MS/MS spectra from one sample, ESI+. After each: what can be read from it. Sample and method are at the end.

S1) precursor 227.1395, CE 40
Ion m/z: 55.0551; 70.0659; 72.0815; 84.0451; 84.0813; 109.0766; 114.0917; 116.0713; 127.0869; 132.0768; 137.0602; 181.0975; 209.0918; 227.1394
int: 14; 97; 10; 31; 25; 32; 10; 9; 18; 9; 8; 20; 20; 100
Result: Best ion formula, uncertain: C11H19N2O3+. Estimated probability 0.77. Elutes at 1.9 min.
Peaks: 227.1394 C11H19N2O3+ precursor | 181.0975 C9H13N2O2+ loss of C2H6O | 137.0602 C8H9O2+ loss of C3H10N2O | 127.0869 C6H11N2O+ | 116.0713 C5H10NO2+ | 114.0917 C6H12NO+ | 109.0766 C6H9N2+ | 84.0813 C5H10N+ | 84.0451 C4H6NO+ | 72.0815 C4H10N+ | 70.0659 C4H8N+ | 55.0551 C4H7+

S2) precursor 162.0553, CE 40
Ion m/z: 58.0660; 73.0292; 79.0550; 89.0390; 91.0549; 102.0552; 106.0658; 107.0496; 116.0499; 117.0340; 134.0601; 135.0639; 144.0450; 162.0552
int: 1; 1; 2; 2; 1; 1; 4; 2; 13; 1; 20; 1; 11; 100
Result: Composition C9H8NO2+; not identified further. Likely class: Quinolines and derivatives. Estimated probability 1.00. Elutes at 1.9 min.
Peaks: 162.0552 C9H8NO2+ precursor | 144.0450 C9H6NO+ loss of H2O | 134.0601 C8H8NO+ loss of CO | 116.0499 C8H6N+ loss of CH2O2 | 107.0496 C7H7O+ loss of C2HNO | 106.0658 C7H8N+ loss of C2O2 | 91.0549 C7H7+ loss of C2HNO2 | 89.0390 C7H5+ loss of C2H3NO2 | 79.0550 C6H7+ loss of C3HNO2 | 73.0292 C3H5O2+ loss of C6H3N

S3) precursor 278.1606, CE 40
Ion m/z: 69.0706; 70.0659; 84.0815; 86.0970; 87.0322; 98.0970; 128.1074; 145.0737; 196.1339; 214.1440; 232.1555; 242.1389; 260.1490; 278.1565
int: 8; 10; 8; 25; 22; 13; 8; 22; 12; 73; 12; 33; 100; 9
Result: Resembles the [M+H]+ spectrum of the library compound (CC(C)(C)C(N)C(=O)OCC(=O)C(O)C(O)C(O)CO, m/z 294.1547); the precursor differs by -O. Likely C12H23NO6, observed as [M+H]+. Treat the relationship as a lead only. Elutes at 1.9 min.
Peaks: 260.1490 C12H22NO5+ loss of H2O | 242.1389 C12H20NO4+ loss of 2 H2O | 232.1555 C11H22NO4+ loss of CH2O2 | 214.1440 C11H20NO3+ loss of CH2O2 + H2O | 196.1339 C11H18NO2+ loss of CH6O4 | 128.1074 C7H14NO+ | 98.0970 C6H12N+ | 86.0970 C5H12N+ | 84.0815 C5H10N+ | 69.0706 C5H9+

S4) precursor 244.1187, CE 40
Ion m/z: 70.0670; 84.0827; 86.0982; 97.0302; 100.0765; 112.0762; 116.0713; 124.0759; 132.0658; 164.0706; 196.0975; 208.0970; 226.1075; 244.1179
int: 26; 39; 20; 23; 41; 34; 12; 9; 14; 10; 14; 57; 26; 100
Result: Composition C11H18NO5+; not identified further. Estimated probability 0.99. Elutes at 1.9 min.
Possible structures for C11H19NO6 [M+H-H2O]+ (probability): O=C1CCCCN1CC1(O)OC(CO)C(O)C1O (in silico) 0.09 | O=C1CCCCN1CC1(O)OCC(O)C(O)C1O (in silico) 0.04 | none of these 0.87
Peaks: 244.1179 C11H18NO5+ precursor | 226.1075 C11H16NO4+ loss of H2O | 208.0970 C11H14NO3+ loss of 2 H2O | 196.0975 C10H14NO3+ loss of CH4O2 | 164.0706 C9H10NO2+ loss of C2H8O3 | 132.0658 C5H10NO3+ | 124.0759 C7H10NO+ | 116.0713 C5H10NO2+ | 112.0762 C6H10NO+ | 100.0765 C5H10NO+

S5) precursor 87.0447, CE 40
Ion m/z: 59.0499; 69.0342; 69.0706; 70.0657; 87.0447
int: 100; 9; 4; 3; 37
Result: Composition C4H7O2+; not identified further. Estimated probability 0.91. Elutes at 1.9 min.
Possible structures for C4H6O2 [M+H]+ (probability): CC(=O)C(C)=O 0.14 | 2-methoxycyclopropan-1-one, COC1CC1=O 0.07 | 3,3-dimethyloxiran-2-one, CC1(C)OC1=O 0.07 | 3-methoxyprop-1-yn-1-ol, COCC#CO 0.06 | 2-ethoxyethynol, CCOC#CO 0.04 | none of these 0.62
Peaks: 87.0447 C4H7O2+ precursor | 69.0342 C4H5O+ loss of H2O | 59.0499 C3H7O+ loss of CO

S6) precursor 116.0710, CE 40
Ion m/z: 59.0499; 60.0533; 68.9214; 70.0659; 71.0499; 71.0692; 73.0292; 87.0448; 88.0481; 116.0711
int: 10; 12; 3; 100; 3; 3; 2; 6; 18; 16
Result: Composition C5H10NO2+; not identified further. Likely class: Carboxylic acids and derivatives. May be an in-source fragment. Estimated probability 1.00. Elutes at 1.9 min.
Peaks: 116.0711 C5H10NO2+ precursor | 87.0448 C4H7O2+ loss of CH3N | 70.0659 C4H8N+ loss of CH2O2 | 59.0499 C3H7O+ loss of C2H3NO

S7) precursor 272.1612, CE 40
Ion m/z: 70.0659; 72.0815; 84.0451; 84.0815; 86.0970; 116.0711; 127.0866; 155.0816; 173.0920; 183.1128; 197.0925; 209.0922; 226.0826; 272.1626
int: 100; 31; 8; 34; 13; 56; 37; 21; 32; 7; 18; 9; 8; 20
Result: Ion C12H22N3O4+, likely [M+H]+ of C12H21N3O4; structure open. Estimated probability 0.95. Elutes at 1.9 min.
Possible structures for C12H21N3O4 [M+H]+ (probability): Val-Gly-Pro, CC(C)C(N)C(=O)NCC(=O)N1CCCC1C(=O)O 0.17 | Gly-Val-Pro, CC(C)C(NC(=O)CN)C(=O)N1CCCC1C(=O)O 0.07 | none of these 0.76
Peaks: 272.1626 C12H22N3O4+ precursor | 209.0922 C10H13N2O3+ loss of C2H9NO | 197.0925 C9H13N2O3+ loss of C3H9NO | 183.1128 C9H15N2O2+ loss of C3H7NO2 | 173.0920 C7H13N2O3+ loss of C5H9NO | 155.0816 C7H11N2O2+ | 127.0866 C6H11N2O+ | 116.0711 C5H10NO2+ | 86.0970 C5H12N+ | 84.0815 C5H10N+ | 84.0451 C4H6NO+ | 72.0815 C4H10N+ | 70.0659 C4H8N+

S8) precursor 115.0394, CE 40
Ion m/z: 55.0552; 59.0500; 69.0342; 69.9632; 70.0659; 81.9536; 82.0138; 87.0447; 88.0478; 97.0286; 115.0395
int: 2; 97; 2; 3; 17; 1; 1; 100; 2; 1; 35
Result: Formula only (level 4): ion C5H7O3+; adduct uncertain. Elutes at 1.9 min.
Peaks: 115.0395 C5H7O3+ precursor | 87.0447 C4H7O2+ loss of CO | 59.0500 C3H7O+ loss of C2O2

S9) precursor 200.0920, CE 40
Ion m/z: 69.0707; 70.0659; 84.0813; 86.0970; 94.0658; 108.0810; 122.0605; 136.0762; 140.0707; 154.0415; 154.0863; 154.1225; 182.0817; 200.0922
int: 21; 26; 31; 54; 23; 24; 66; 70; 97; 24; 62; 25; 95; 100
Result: Ion C9H14NO4+, likely [M+H]+ of C9H13NO4; structure open. Estimated probability 0.72. Elutes at 1.9 min.
Peaks: 200.0922 C9H14NO4+ precursor | 182.0817 C9H12NO3+ loss of H2O | 154.0863 C8H12NO2+ loss of CH2O2 | 140.0707 C7H10NO2+ loss of C2H4O2 | 136.0762 C8H10NO+ loss of CH2O2 + H2O | 122.0605 C7H8NO+ loss of C2H6O3 | 108.0810 C7H10N+ loss of C2H4O4 | 94.0658 C6H8N+ | 86.0970 C5H12N+ | 84.0813 C5H10N+ | 70.0659 C4H8N+ | 69.0707 C5H9+

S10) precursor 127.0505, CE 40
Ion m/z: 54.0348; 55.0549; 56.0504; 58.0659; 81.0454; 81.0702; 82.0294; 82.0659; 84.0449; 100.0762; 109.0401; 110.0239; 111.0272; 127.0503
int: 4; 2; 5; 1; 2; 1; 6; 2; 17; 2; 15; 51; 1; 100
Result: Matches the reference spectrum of Thymine. Formula C5H6N2O2, ion [M+H]+, structure Cc1cnc(O)nc1O. Compound class: Organoheterocyclic compounds / Diazines. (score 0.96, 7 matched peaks). Elutes at 1.9 min.
Peaks: 127.0503 C5H7N2O2+ precursor | 110.0239 C5H4NO2+ loss of NH3 | 109.0401 C5H5N2O+ loss of H2O | 84.0449 C4H6NO+ loss of HNCO | 82.0294 C4H4NO+ loss of CH3NO | 81.0454 C4H5N2+ loss of CH2O2 | 56.0504 C3H6N+ loss of C2HNO2 | 54.0348 C3H4N+ loss of C2H3NO2

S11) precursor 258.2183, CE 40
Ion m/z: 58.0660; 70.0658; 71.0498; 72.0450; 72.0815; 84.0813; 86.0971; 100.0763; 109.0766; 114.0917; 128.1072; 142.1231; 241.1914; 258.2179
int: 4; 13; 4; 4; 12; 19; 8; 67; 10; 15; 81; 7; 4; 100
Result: Ion C13H28N3O2+, likely [M+H]+ of C13H27N3O2; structure open. Estimated probability 0.83. Elutes at 1.9 min.
Possible structures for C13H27N3O2 [M+H]+ (probability): CCCC(=O)NCCCCNCCCNC(C)=O (in silico) 0.12 | CCCC(=O)NCCCNCCCCNC(C)=O (in silico) 0.07 | none of these 0.81
Peaks: 258.2179 C13H28N3O2+ precursor | 241.1914 C13H25N2O2+ loss of NH3 | 142.1231 C8H16NO+ | 128.1072 C7H14NO+ | 114.0917 C6H12NO+ | 109.0766 C6H9N2+ | 100.0763 C5H10NO+ | 86.0971 C5H12N+ | 84.0813 C5H10N+ | 72.0815 C4H10N+ | 72.0450 C3H6NO+ | 71.0498 C4H7O+ | 70.0658 C4H8N+ | 58.0660 C3H8N+

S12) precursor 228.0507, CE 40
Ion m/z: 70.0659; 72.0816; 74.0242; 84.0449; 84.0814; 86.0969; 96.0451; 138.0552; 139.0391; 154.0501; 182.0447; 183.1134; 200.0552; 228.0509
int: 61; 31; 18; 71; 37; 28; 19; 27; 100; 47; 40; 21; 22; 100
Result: Composition C9H10NO6+; not identified further. Estimated probability 0.99. Elutes at 1.9 min.
Peaks: 228.0509 C9H10NO6+ precursor | 200.0552 C8H10NO5+ loss of CO | 182.0447 C8H8NO4+ loss of CH2O2 | 154.0501 C7H8NO3+ loss of C2H2O3 | 139.0391 C7H7O3+ loss of C2H3NO3 | 138.0552 C7H8NO2+ loss of C2H2O4 | 96.0451 C5H6NO+ | 84.0449 C4H6NO+ | 74.0242 C2H4NO2+

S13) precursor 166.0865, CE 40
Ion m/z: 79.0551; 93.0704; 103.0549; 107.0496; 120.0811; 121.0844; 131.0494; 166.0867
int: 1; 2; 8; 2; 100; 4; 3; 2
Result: [M+H]+ of Phenylalanine (C9H11NO2); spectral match. NC(Cc1ccccc1)C(=O)O. (Carboxylic acids and derivatives). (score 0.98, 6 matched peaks). Elutes at 1.9 min.
Peaks: 166.0867 C9H12NO2+ precursor | 131.0494 C9H7O+ loss of H2O + NH3 | 120.0811 C8H10N+ loss of CH2O2 | 107.0496 C7H7O+ loss of C2H5NO | 103.0549 C8H7+ loss of CH5NO2 | 93.0704 C7H9+ loss of C2H3NO2 | 79.0551 C6H7+ loss of C3H5NO2

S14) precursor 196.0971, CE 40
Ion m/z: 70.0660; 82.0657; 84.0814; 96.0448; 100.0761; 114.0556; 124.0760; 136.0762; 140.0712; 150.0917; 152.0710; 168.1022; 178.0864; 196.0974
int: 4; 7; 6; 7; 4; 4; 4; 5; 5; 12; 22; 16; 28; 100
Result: Composition C10H14NO3+; not identified further. Estimated probability 0.99. Elutes at 1.9 min.
Peaks: 196.0974 C10H14NO3+ precursor | 178.0864 C10H12NO2+ loss of H2O | 168.1022 C9H14NO2+ loss of CO | 152.0710 C8H10NO2+ loss of C2H4O | 150.0917 C9H12NO+ loss of CH2O2 | 140.0712 C7H10NO2+ loss of C3H4O | 136.0762 C8H10NO+ loss of C2H4O2 | 124.0760 C7H10NO+ loss of C3H4O2 | 114.0556 C5H8NO2+ loss of C5H6O | 100.0761 C5H10NO+ loss of C5H4O2 | 96.0448 C5H6NO+ | 84.0814 C5H10N+ | 82.0657 C5H8N+ | 70.0660 C4H8N+

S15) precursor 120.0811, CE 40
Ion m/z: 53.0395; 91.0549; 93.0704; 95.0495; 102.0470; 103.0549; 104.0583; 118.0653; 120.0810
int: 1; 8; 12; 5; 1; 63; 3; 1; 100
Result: Composition C8H10N+; not identified further. May be an in-source fragment. Estimated probability 1.00. Elutes at 1.9 min.
Peaks: 120.0810 C8H10N+ precursor | 103.0549 C8H7+ loss of NH3 | 93.0704 C7H9+ loss of HCN | 91.0549 C7H7+ loss of CH3N

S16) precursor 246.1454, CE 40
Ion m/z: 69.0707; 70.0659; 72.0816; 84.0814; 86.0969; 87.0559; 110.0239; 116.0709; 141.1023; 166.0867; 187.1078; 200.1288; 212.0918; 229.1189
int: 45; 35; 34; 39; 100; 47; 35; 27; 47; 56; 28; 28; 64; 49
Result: Ion C10H20N3O4+, likely [M+H]+ of C10H19N3O4; structure open. Likely class: Carboxylic acids and derivatives. Estimated probability 0.95. Elutes at 1.9 min.
Possible structures for C10H19N3O4 [M+H]+ (probability): Asparaginyl-Isoleucine, CCC(C)C(NC(=O)C(N)CC(N)=O)C(=O)O 0.18 | Asn-Leu, CC(C)CC(NC(=O)C(N)CC(N)=O)C(=O)O 0.04 | none of these 0.78
Peaks: 229.1189 C10H17N2O4+ loss of NH3 | 187.1078 C8H15N2O3+ loss of C2H5NO | 166.0867 C9H12NO2+ loss of CH8N2O2 | 141.1023 C7H13N2O+ | 116.0709 C5H10NO2+ | 110.0239 C5H4NO2+ | 87.0559 C3H7N2O+ | 86.0969 C5H12N+ | 84.0814 C5H10N+ | 72.0816 C4H10N+ | 70.0659 C4H8N+ | 69.0707 C5H9+

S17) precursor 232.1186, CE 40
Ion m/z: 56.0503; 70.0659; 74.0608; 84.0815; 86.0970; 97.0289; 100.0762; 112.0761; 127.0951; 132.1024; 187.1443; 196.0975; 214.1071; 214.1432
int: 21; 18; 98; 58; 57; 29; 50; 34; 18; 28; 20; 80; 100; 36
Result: Best ion formula, uncertain: C10H18NO5+. Estimated probability 0.54. Elutes at 1.9 min.
Peaks: 214.1071 C10H16NO4+ loss of H2O | 196.0975 C10H14NO3+ loss of 2 H2O | 132.1024 C6H14NO2+ | 112.0761 C6H10NO+ | 100.0762 C5H10NO+ | 97.0289 C5H5O2+ | 86.0970 C5H12N+ | 84.0815 C5H10N+ | 74.0608 C3H8NO+ | 70.0659 C4H8N+ | 56.0503 C3H6N+

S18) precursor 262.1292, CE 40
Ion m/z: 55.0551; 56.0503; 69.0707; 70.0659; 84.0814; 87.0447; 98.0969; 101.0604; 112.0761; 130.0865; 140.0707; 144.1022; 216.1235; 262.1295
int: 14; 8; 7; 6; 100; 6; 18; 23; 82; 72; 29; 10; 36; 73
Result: Ion C11H20NO6+, likely [M+H]+ of C11H19NO6; structure open. Likely class: Carboxylic acids and derivatives. Estimated probability 0.97. Elutes at 2.0 min.
Peaks: 262.1295 C11H20NO6+ precursor | 216.1235 C10H18NO4+ loss of CH2O2 | 144.1022 C7H14NO2+ | 140.0707 C7H10NO2+ | 130.0865 C6H12NO2+ | 112.0761 C6H10NO+ | 101.0604 C5H9O2+ | 98.0969 C6H12N+ | 87.0447 C4H7O2+ | 84.0814 C5H10N+ | 70.0659 C4H8N+ | 69.0707 C5H9+ | 56.0503 C3H6N+ | 55.0551 C4H7+

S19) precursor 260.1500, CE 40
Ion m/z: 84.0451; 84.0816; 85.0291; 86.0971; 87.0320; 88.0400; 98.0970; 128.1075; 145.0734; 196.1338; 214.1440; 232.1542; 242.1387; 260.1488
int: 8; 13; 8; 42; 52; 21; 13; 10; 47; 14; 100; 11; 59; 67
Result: Composition C12H22NO5+; not identified further. Likely class: Carboxylic acids and derivatives. Estimated probability 0.98. Elutes at 2.0 min.
Peaks: 260.1488 C12H22NO5+ precursor | 242.1387 C12H20NO4+ loss of H2O | 232.1542 C11H22NO4+ loss of CO | 214.1440 C11H20NO3+ loss of CH2O2 | 196.1338 C11H18NO2+ loss of CH2O2 + H2O | 128.1075 C7H14NO+ | 98.0970 C6H12N+ | 88.0400 C3H6NO2+ | 86.0971 C5H12N+ | 85.0291 C4H5O2+ | 84.0816 C5H10N+ | 84.0451 C4H6NO+

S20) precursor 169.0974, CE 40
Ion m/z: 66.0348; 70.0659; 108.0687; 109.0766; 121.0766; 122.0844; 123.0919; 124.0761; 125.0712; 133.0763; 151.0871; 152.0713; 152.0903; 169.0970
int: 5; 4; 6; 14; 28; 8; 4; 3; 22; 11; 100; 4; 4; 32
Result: Ion C8H13N2O2+, likely [M+H]+ of C8H12N2O2; structure open. Likely class: Diazines. Estimated probability 0.98. Elutes at 2.0 min.
Possible structures for C8H12N2O2 [M+H]+ (probability): 2-[5-(2-hydroxyethyl)pyrazin-2-yl]ethanol, OCCc1cnc(CCO)cn1 0.05 | Cc1cncc(CC(O)CO)n1 (in silico) 0.04 | Cc1cnc(CC(O)CO)cn1 (in silico) 0.04 | none of these 0.87
Peaks: 169.0970 C8H13N2O2+ precursor | 151.0871 C8H11N2O+ loss of H2O | 133.0763 C8H9N2+ loss of 2 H2O | 125.0712 C6H9N2O+ loss of C2H4O | 121.0766 C7H9N2+ loss of CH4O2 | 109.0766 C6H9N2+ loss of C2H4O2 | 66.0348 C4H4N+

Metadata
Species: Mus musculus
MS platform: ABI Sciex 5600 TripleTOF
Study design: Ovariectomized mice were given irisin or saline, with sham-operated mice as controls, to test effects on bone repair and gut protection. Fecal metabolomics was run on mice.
Material: Feces
Treatment: ovariectomy plus saline injection
Sample metadata: sample source: feces; chromatography: Reversed phase; ACQUITY UPLC BEH C18 (100 x 2.1mm,1.7um)
Title: Irisin promotes bone tissue repair and intestinal protection in osteoporotic mice
Accession: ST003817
